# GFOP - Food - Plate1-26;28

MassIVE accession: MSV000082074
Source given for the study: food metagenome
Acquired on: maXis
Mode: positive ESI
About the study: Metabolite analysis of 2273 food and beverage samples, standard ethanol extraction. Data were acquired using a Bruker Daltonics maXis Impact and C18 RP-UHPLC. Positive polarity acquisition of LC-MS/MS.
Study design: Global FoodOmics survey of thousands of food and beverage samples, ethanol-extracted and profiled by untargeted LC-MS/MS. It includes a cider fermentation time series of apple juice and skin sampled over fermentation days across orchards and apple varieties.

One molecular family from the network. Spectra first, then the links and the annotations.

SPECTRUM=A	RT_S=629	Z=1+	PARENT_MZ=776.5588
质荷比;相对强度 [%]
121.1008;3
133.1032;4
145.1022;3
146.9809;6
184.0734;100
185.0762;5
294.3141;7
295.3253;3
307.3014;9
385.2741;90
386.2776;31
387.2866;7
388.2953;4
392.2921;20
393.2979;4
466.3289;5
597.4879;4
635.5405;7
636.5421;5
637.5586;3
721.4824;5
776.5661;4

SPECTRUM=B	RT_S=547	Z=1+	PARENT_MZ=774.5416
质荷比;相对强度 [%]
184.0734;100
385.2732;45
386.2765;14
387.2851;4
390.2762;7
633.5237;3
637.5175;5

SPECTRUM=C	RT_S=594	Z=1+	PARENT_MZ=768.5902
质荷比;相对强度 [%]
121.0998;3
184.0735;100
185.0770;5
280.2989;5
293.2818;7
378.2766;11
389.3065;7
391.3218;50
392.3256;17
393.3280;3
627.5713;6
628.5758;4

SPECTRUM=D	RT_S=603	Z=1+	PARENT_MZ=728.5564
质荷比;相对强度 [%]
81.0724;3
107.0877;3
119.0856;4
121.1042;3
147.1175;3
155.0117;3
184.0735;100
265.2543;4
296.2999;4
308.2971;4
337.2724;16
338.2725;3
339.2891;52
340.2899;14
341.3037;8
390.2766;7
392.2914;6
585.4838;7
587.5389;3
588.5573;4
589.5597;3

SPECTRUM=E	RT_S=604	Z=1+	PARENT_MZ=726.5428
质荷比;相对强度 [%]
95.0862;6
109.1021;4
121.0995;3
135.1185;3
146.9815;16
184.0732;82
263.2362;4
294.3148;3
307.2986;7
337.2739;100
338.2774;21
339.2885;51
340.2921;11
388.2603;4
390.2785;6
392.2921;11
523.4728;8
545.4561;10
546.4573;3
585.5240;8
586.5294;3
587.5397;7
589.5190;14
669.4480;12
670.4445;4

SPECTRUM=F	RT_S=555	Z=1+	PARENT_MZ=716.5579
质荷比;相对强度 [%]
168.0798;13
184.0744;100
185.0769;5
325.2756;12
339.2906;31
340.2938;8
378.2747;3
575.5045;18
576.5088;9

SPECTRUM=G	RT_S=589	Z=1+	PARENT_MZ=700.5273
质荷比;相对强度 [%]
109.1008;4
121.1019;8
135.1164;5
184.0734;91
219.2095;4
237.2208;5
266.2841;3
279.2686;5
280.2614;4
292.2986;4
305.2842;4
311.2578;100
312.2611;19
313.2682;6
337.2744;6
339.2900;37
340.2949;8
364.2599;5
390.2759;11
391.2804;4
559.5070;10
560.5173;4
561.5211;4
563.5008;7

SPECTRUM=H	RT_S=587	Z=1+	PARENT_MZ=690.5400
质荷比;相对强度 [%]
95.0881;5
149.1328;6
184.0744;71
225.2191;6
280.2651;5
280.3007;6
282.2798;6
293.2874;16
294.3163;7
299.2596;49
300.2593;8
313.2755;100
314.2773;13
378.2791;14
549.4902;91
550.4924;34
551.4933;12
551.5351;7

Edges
F - H: 26.0179 (+C2H2)
D - F: 11.9985 (+C)
C - F: 52.0323 (+C4H4)
D - G: 28.0291 (+C2H4)
E - G: 26.0154 (+C2H2)
B - G: 74.0142 (+C6H2)
A - B: 2.0172 (+H2)

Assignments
F: Lipid: PC O-32:2 (C40H78NO7P, [M+H]+).
H: Fragment formulas: 549.4902 C35H65O4+, 313.2755 C19H37O3+, 299.2596 C18H35O3+. [M+H]+ of PC O-30:1, C38H76NO7P (rule-based lipid annotation).
D: Ion formula C41H79NO7P+; adduct and structure open.
C: Ion formula C44H83NO7P+; adduct and structure open.
G: Ion formula C39H75NO7P+; adduct and structure open.
E: Peaks explained: 337.2739 C21H37O3+, 184.0732 C5H15NO4P+. Ion formula C41H77NO7P+; adduct and structure open.
B: Ion formula C45H77NO7P+; adduct and structure open. Class: Glycerophospholipids.
A: Ion formula C45H79NO7P+; adduct and structure open.
